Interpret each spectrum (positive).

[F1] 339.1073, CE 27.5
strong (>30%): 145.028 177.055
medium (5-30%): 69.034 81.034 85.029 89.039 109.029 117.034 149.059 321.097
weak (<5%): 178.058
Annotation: Composition C16H19O8+; not identified further.
Peak formulas, by exact mass: 69.034 = C4H5O+; 81.034 = C5H5O+; 85.029 = C4H5O2+; 89.039 = C7H5+; 109.029 = C6H5O2+; 117.034 = C8H5O+; 145.028 = C9H5O2+; 149.059 = C9H9O2+; 177.055 = C10H9O3+; 321.097 = C16H17O7+ (H2O lost)

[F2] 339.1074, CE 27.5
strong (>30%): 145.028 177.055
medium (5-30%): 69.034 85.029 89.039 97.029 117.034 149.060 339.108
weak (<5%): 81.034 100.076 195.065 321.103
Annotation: Composition C16H19O8+; not identified further.
Peak formulas, by exact mass: 69.034 = C4H5O+; 81.034 = C5H5O+; 85.029 = C4H5O2+; 89.039 = C7H5+; 97.029 = C5H5O2+; 117.034 = C8H5O+; 145.028 = C9H5O2+; 149.060 = C9H9O2+; 177.055 = C10H9O3+; 339.108 = C16H19O8+ precursor

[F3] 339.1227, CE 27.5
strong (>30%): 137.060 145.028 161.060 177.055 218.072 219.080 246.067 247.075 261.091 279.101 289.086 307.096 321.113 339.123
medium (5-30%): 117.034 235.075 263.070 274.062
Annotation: Composition C20H19O5+; not identified further.
Peak formulas, by exact mass: 117.034 = C8H5O+; 137.060 = C8H9O2+; 145.028 = C9H5O2+; 161.060 = C10H9O2+; 177.055 = C10H9O3+; 218.072 = C16H10O+•; 219.080 = C16H11O+; 235.075 = C16H11O2+; 246.067 = C17H10O2+•; 247.075 = C17H11O2+ (C3H8O3 lost); 261.091 = C18H13O2+ (C2H6O3 lost); 263.070 = C17H11O3+ (C3H8O2 lost); 274.062 = C18H10O3+•; 279.101 = C18H15O3+ (C2H4O2 lost); 289.086 = C19H13O3+ (CH6O2 lost); 307.096 = C19H15O4+ (CH4O lost); 321.113 = C20H17O4+ (H2O lost); 339.123 = C20H19O5+ precursor

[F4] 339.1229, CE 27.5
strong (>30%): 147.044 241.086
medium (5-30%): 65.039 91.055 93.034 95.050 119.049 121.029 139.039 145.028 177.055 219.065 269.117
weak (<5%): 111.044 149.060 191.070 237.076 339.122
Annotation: Composition C20H19O5+; not identified further.
Peak formulas, by exact mass: 65.039 = C5H5+; 91.055 = C7H7+; 93.034 = C6H5O+; 95.050 = C6H7O+; 119.049 = C8H7O+; 121.029 = C7H5O2+; 139.039 = C7H7O3+; 145.028 = C9H5O2+; 147.044 = C9H7O2+; 149.060 = C9H9O2+; 177.055 = C10H9O3+; 219.065 = C12H11O4+; 237.076 = C12H13O5+; 241.086 = C15H13O3+ (C5H6O2 lost); 269.117 = C17H17O3+ (C3H2O2 lost); 339.122 = C20H19O5+ precursor

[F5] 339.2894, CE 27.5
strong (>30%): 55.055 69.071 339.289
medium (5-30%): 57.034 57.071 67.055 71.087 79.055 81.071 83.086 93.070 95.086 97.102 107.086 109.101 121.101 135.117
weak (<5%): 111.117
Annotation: Ion C21H39O3+, likely [M+H-H2O]+ of C21H40O4; structure open. Class: Glycerolipids.
Peak formulas, by exact mass: 55.055 = C4H7+; 57.034 = C3H5O+; 57.071 = C4H9+; 67.055 = C5H7+; 69.071 = C5H9+; 71.087 = C5H11+; 79.055 = C6H7+; 81.071 = C6H9+; 83.086 = C6H11+; 93.070 = C7H9+; 95.086 = C7H11+; 97.102 = C7H13+; 107.086 = C8H11+; 109.101 = C8H13+; 111.117 = C8H15+; 121.101 = C9H13+; 135.117 = C10H15+; 339.289 = C21H39O3+ precursor

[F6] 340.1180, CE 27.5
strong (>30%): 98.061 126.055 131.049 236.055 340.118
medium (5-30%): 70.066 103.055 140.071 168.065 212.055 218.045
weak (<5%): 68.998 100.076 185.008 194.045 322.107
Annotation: Ion C19H18NO5+, likely [M+H]+ of C19H17NO5; structure open.
Peak formulas, by exact mass: 70.066 = C4H8N+; 98.061 = C5H8NO+; 103.055 = C8H7+; 126.055 = C6H8NO2+; 131.049 = C9H7O+; 140.071 = C7H10NO2+; 168.065 = C8H10NO3+; 194.045 = C9H8NO4+; 212.055 = C9H10NO5+; 218.045 = C11H8NO4+; 236.055 = C11H10NO5+; 340.118 = C19H18NO5+ precursor

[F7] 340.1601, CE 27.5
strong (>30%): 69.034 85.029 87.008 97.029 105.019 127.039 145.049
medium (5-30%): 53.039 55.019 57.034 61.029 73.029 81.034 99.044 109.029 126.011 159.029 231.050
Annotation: Ion C13H26NO9+, likely [M+NH4]+ of C13H22O9; structure open.
Peak formulas, by exact mass: 53.039 = C4H5+; 55.019 = C3H3O+; 57.034 = C3H5O+; 61.029 = C2H5O2+; 69.034 = C4H5O+; 73.029 = C3H5O2+; 81.034 = C5H5O+; 85.029 = C4H5O2+; 87.008 = C3H3O3+; 97.029 = C5H5O2+; 99.044 = C5H7O2+; 105.019 = C3H5O4+; 109.029 = C6H5O2+; 127.039 = C6H7O3+; 145.049 = C6H9O4+; 159.029 = C6H7O5+
Chance of each structure for C13H22O9 [M+NH4]+: CCCCOC1OC(COC(=O)CC(=O)O)C(O)C(O)C1O (in silico) 11%; CC(C)COC1OC(COC(=O)CC(=O)O)C(O)C(O)C1O (in silico) 3%; other 86%

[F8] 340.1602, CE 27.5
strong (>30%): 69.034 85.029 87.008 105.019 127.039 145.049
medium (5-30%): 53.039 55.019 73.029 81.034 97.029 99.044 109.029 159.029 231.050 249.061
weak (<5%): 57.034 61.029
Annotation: Ion C13H26NO9+, likely [M+NH4]+ of C13H22O9; structure open.
Peak formulas, by exact mass: 53.039 = C4H5+; 55.019 = C3H3O+; 57.034 = C3H5O+; 61.029 = C2H5O2+; 69.034 = C4H5O+; 73.029 = C3H5O2+; 81.034 = C5H5O+; 85.029 = C4H5O2+; 87.008 = C3H3O3+; 97.029 = C5H5O2+; 99.044 = C5H7O2+; 105.019 = C3H5O4+; 109.029 = C6H5O2+; 127.039 = C6H7O3+; 145.049 = C6H9O4+; 159.029 = C6H7O5+
Chance of each structure for C13H22O9 [M+NH4]+: CCCCOC1OC(COC(=O)CC(=O)O)C(O)C(O)C1O (in silico) 11%; CC(C)COC1OC(COC(=O)CC(=O)O)C(O)C(O)C1O (in silico) 3%; other 86%

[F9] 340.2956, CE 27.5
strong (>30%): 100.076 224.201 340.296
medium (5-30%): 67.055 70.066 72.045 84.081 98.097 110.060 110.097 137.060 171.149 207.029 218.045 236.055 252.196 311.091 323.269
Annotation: Ion C19H38N3O2+, likely [M+H]+ of C19H37N3O2; structure open.
Peak formulas, by exact mass: 67.055 = C5H7+; 70.066 = C4H8N+; 72.045 = C3H6NO+; 84.081 = C5H10N+; 98.097 = C6H12N+; 100.076 = C5H10NO+; 110.060 = C6H8NO+; 110.097 = C7H12N+; 137.060 = C8H9O2+; 171.149 = C9H19N2O+; 224.201 = C14H26NO+; 252.196 = C15H26NO2+ (C4H12N2 lost); 323.269 = C19H35N2O2+ (NH3 lost); 340.296 = C19H38N3O2+ precursor

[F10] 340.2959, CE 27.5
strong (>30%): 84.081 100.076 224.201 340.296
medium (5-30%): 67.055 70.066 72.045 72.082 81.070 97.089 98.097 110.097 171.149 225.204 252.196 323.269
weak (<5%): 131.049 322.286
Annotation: Ion C19H38N3O2+, likely [M+H]+ of C19H37N3O2; structure open.
Peak formulas, by exact mass: 67.055 = C5H7+; 70.066 = C4H8N+; 72.045 = C3H6NO+; 72.082 = C4H10N+; 81.070 = C6H9+; 84.081 = C5H10N+; 98.097 = C6H12N+; 100.076 = C5H10NO+; 110.097 = C7H12N+; 131.049 = C9H7O+; 171.149 = C9H19N2O+; 224.201 = C14H26NO+; 252.196 = C15H26NO2+ (C4H12N2 lost); 322.286 = C19H36N3O+ (H2O lost); 323.269 = C19H35N2O2+ (NH3 lost); 340.296 = C19H38N3O2+ precursor

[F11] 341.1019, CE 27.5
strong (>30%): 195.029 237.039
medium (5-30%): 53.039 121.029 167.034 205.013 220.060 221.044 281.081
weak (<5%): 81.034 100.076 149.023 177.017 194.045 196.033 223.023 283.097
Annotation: Ion C19H17O6+, likely [M+H]+ of C19H16O6; structure open.
Peak formulas, by exact mass: 53.039 = C4H5+; 121.029 = C7H5O2+; 149.023 = C8H5O3+; 167.034 = C8H7O4+; 195.029 = C9H7O5+; 221.044 = C11H9O5+; 223.023 = C10H7O6+; 237.039 = C11H9O6+; 281.081 = C17H13O4+ (C2H4O2 lost); 283.097 = C17H15O4+ (C2H2O2 lost)

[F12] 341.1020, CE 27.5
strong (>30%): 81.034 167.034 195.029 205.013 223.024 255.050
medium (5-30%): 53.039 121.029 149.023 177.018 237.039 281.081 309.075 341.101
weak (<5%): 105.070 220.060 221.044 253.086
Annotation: Ion C19H17O6+, likely [M+H]+ of C19H16O6; structure open.
Peak formulas, by exact mass: 53.039 = C4H5+; 81.034 = C5H5O+; 121.029 = C7H5O2+; 149.023 = C8H5O3+; 167.034 = C8H7O4+; 177.018 = C9H5O4+; 195.029 = C9H7O5+; 221.044 = C11H9O5+; 223.024 = C10H7O6+; 237.039 = C11H9O6+; 253.086 = C16H13O3+ (C3H4O3 lost); 281.081 = C17H13O4+ (C2H4O2 lost); 309.075 = C18H13O5+ (CH4O lost); 341.101 = C19H17O6+ precursor

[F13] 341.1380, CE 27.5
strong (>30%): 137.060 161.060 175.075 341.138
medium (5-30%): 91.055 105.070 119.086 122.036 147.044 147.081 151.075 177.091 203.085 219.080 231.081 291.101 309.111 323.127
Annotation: Composition C20H21O5+; not identified further.
Peak formulas, by exact mass: 91.055 = C7H7+; 105.070 = C8H9+; 119.086 = C9H11+; 137.060 = C8H9O2+; 147.044 = C9H7O2+; 147.081 = C10H11O+; 151.075 = C9H11O2+; 161.060 = C10H9O2+; 175.075 = C11H11O2+; 177.091 = C11H13O2+; 203.085 = C16H11+; 219.080 = C16H11O+; 231.081 = C17H11O+; 291.101 = C19H15O3+ (CH6O2 lost); 323.127 = C20H19O4+ (H2O lost); 341.138 = C20H21O5+ precursor

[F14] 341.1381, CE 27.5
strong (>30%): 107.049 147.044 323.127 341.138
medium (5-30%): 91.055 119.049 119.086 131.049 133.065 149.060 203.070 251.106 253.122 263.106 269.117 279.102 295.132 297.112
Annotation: Composition C20H21O5+; not identified further.
Peak formulas, by exact mass: 91.055 = C7H7+; 107.049 = C7H7O+; 119.049 = C8H7O+; 119.086 = C9H11+; 131.049 = C9H7O+; 133.065 = C9H9O+; 147.044 = C9H7O2+; 149.060 = C9H9O2+; 203.070 = C12H11O3+; 251.106 = C17H15O2+ (C3H6O3 lost); 253.122 = C17H17O2+ (C3H4O3 lost); 263.106 = C18H15O2+ (C2H6O3 lost); 269.117 = C17H17O3+ (C3H4O2 lost); 279.102 = C18H15O3+ (C2H6O2 lost); 295.132 = C19H19O3+ (CH2O2 lost); 297.112 = C18H17O4+ (C2H4O lost); 323.127 = C20H19O4+ (H2O lost); 341.138 = C20H21O5+ precursor

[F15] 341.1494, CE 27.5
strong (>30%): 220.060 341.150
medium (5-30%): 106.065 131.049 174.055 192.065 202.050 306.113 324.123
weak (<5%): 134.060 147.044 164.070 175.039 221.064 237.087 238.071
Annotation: Composition C19H21N2O4+; not identified further.
Peak formulas, by exact mass: 106.065 = C7H8N+; 131.049 = C9H7O+; 164.070 = C9H10NO2+; 174.055 = C10H8NO2+; 175.039 = C10H7O3+; 192.065 = C10H10NO3+; 202.050 = C11H8NO3+; 220.060 = C11H10NO4+; 237.087 = C11H13N2O4+; 306.113 = C19H16NO3+ (H2O + NH3 lost); 324.123 = C19H18NO4+ (NH3 lost); 341.150 = C19H21N2O4+ precursor

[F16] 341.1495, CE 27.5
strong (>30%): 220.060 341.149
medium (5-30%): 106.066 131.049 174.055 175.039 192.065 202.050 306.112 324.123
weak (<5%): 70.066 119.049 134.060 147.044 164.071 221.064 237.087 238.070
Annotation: Composition C19H21N2O4+; not identified further.
Peak formulas, by exact mass: 106.066 = C7H8N+; 131.049 = C9H7O+; 134.060 = C8H8NO+; 147.044 = C9H7O2+; 164.071 = C9H10NO2+; 174.055 = C10H8NO2+; 175.039 = C10H7O3+; 192.065 = C10H10NO3+; 202.050 = C11H8NO3+; 220.060 = C11H10NO4+; 306.112 = C19H16NO3+ (H2O + NH3 lost); 324.123 = C19H18NO4+ (NH3 lost); 341.149 = C19H21N2O4+ precursor

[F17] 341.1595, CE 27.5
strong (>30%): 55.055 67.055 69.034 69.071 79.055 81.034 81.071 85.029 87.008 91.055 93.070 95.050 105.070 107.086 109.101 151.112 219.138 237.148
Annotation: Composition C17H25O7+; not identified further.
Peak formulas, by exact mass: 55.055 = C4H7+; 67.055 = C5H7+; 69.034 = C4H5O+; 69.071 = C5H9+; 79.055 = C6H7+; 81.034 = C5H5O+; 81.071 = C6H9+; 85.029 = C4H5O2+; 87.008 = C3H3O3+; 91.055 = C7H7+; 93.070 = C7H9+; 95.050 = C6H7O+; 105.070 = C8H9+; 107.086 = C8H11+; 109.101 = C8H13+; 151.112 = C10H15O+; 219.138 = C14H19O2+; 237.148 = C14H21O3+

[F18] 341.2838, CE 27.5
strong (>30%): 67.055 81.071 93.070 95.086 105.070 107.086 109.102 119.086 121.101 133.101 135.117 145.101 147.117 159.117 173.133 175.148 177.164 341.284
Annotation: Composition C24H37O+; not identified further.
Peak formulas, by exact mass: 67.055 = C5H7+; 81.071 = C6H9+; 93.070 = C7H9+; 95.086 = C7H11+; 105.070 = C8H9+; 107.086 = C8H11+; 109.102 = C8H13+; 119.086 = C9H11+; 121.101 = C9H13+; 133.101 = C10H13+; 135.117 = C10H15+; 145.101 = C11H13+; 147.117 = C11H15+; 159.117 = C12H15+; 173.133 = C13H17+; 175.148 = C13H19+; 177.164 = C13H21+; 341.284 = C24H37O+ precursor

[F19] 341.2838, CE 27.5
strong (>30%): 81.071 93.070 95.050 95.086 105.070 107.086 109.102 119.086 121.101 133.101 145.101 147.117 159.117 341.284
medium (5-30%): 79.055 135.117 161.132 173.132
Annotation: Composition C24H37O+; not identified further.
Peak formulas, by exact mass: 79.055 = C6H7+; 81.071 = C6H9+; 93.070 = C7H9+; 95.050 = C6H7O+; 95.086 = C7H11+; 105.070 = C8H9+; 107.086 = C8H11+; 109.102 = C8H13+; 119.086 = C9H11+; 121.101 = C9H13+; 133.101 = C10H13+; 135.117 = C10H15+; 145.101 = C11H13+; 147.117 = C11H15+; 159.117 = C12H15+; 161.132 = C12H17+; 173.132 = C13H17+; 341.284 = C24H37O+ precursor

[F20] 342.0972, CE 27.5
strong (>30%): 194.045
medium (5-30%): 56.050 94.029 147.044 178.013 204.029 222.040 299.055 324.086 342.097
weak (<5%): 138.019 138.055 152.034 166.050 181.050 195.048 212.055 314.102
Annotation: Ion C18H16NO6+, likely [M+H]+ of C18H15NO6; structure open.
Peak formulas, by exact mass: 56.050 = C3H6N+; 94.029 = C5H4NO+; 138.019 = C6H4NO3+; 138.055 = C7H8NO2+; 147.044 = C9H7O2+; 181.050 = C9H9O4+; 194.045 = C9H8NO4+; 204.029 = C10H6NO4+; 212.055 = C9H10NO5+; 222.040 = C10H8NO5+; 299.055 = C16H11O6+ (C2H5N lost); 314.102 = C17H16NO5+ (CO lost); 324.086 = C18H14NO5+ (H2O lost); 342.097 = C18H16NO6+ precursor

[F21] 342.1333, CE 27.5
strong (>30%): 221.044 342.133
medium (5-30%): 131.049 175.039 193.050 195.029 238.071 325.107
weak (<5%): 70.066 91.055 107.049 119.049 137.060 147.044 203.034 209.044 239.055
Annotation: Composition C19H20NO5+; not identified further.
Peak formulas, by exact mass: 70.066 = C4H8N+; 131.049 = C9H7O+; 147.044 = C9H7O2+; 175.039 = C10H7O3+; 193.050 = C10H9O4+; 195.029 = C9H7O5+; 203.034 = C11H7O4+; 221.044 = C11H9O5+; 238.071 = C11H12NO5+; 325.107 = C19H17O5+ (NH3 lost); 342.133 = C19H20NO5+ precursor

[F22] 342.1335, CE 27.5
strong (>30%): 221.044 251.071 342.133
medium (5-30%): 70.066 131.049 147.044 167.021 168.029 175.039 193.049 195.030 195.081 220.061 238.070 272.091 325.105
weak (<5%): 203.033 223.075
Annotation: Composition C19H20NO5+; not identified further.
Peak formulas, by exact mass: 70.066 = C4H8N+; 131.049 = C9H7O+; 147.044 = C9H7O2+; 168.029 = C7H6NO4+; 175.039 = C10H7O3+; 193.049 = C10H9O4+; 195.030 = C9H7O5+; 195.081 = C14H11O+; 203.033 = C11H7O4+; 220.061 = C11H10NO4+; 221.044 = C11H9O5+; 223.075 = C15H11O2+; 251.071 = C16H11O3+ (C3H9NO2 lost); 272.091 = C15H14NO4+ (C4H6O lost); 342.133 = C19H20NO5+ precursor

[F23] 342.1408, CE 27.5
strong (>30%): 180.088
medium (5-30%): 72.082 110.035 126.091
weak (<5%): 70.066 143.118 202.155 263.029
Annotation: Composition C13H20N5O6+; not identified further.
Peak formulas, by exact mass: 72.082 = C4H10N+; 110.035 = C4H4N3O+; 126.091 = C7H12NO+; 180.088 = C7H10N5O+

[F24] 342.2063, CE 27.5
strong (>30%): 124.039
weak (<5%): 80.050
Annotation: Composition C21H28NO3+; not identified further.
Peak formulas, by exact mass: 124.039 = C6H6NO2+

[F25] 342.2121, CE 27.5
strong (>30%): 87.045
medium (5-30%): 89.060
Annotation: Ion C14H32NO8+, likely [M+NH4]+ of C14H28O8; structure open.
Peak formulas, by exact mass: 87.045 = C4H7O2+; 89.060 = C4H9O2+
Chance of each structure for C14H28O8 [M+NH4]+: formylmethyl hexaethylene glycol, O=CCOCCOCCOCCOCCOCCOCCO 10%; CC(=O)OCCOCCOCCOCCOCCOCCO (in silico) 3%; other 87%

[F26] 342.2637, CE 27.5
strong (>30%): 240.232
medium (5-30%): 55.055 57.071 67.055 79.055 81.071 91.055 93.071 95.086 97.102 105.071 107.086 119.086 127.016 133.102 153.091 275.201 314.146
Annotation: Composition C19H36NO4+; not identified further.
Peak formulas, by exact mass: 55.055 = C4H7+; 57.071 = C4H9+; 67.055 = C5H7+; 79.055 = C6H7+; 81.071 = C6H9+; 91.055 = C7H7+; 93.071 = C7H9+; 95.086 = C7H11+; 97.102 = C7H13+; 105.071 = C8H9+; 107.086 = C8H11+; 119.086 = C9H11+; 133.102 = C10H13+; 153.091 = C9H13O2+; 240.232 = C15H30NO+; 275.201 = C18H27O2+ (CH9NO2 lost)

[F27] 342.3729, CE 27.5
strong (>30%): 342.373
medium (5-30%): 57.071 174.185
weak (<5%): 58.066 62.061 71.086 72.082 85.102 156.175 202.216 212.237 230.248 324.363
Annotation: Ion C22H48NO+, likely [M+H]+ of C22H47NO; structure open.
Peak formulas, by exact mass: 57.071 = C4H9+; 58.066 = C3H8N+; 62.061 = C2H8NO+; 71.086 = C5H11+; 72.082 = C4H10N+; 85.102 = C6H13+; 156.175 = C10H22N+; 174.185 = C10H24NO+; 202.216 = C12H28NO+; 212.237 = C14H30N+; 230.248 = C14H32NO+; 324.363 = C22H46N+ (H2O lost); 342.373 = C22H48NO+ precursor
Chance of each structure for C22H47NO [M+H]+: CCCCCCCCCCCCN(CCO)CCCCCCCC (in silico) 11%; other 89%

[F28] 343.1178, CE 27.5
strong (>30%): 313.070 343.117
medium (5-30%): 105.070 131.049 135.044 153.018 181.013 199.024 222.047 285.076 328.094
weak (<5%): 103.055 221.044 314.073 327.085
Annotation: Tentative: 6-Demethoxytangeretin (C19H18O6, [M+H]+), COc1ccc(-c2cc(=O)c3c(OC)cc(OC)c(OC)c3o2)cc1, or a close isomer.
Peak formulas, by exact mass: 135.044 = C8H7O2+; 153.018 = C7H5O4+; 181.013 = C8H5O5+; 199.024 = C8H7O6+; 285.076 = C16H13O5+ (C3H6O lost); 313.070 = C17H13O6+ (C2H6 lost); 343.117 = C19H19O6+ precursor

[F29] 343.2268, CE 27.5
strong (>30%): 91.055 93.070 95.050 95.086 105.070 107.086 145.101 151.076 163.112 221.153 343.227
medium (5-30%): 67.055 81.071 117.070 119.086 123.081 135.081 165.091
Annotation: Composition C22H31O3+; not identified further.
Peak formulas, by exact mass: 67.055 = C5H7+; 81.071 = C6H9+; 91.055 = C7H7+; 93.070 = C7H9+; 95.050 = C6H7O+; 95.086 = C7H11+; 105.070 = C8H9+; 107.086 = C8H11+; 117.070 = C9H9+; 119.086 = C9H11+; 123.081 = C8H11O+; 135.081 = C9H11O+; 145.101 = C11H13+; 151.076 = C9H11O2+; 163.112 = C11H15O+; 165.091 = C10H13O2+; 221.153 = C14H21O2+; 343.227 = C22H31O3+ precursor

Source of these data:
Study organism: Scutellaria barbata
MS platform: Q Exactive
Project: Reference metabolome of Scutellaria barbata, several tissues, redundant spectra removed
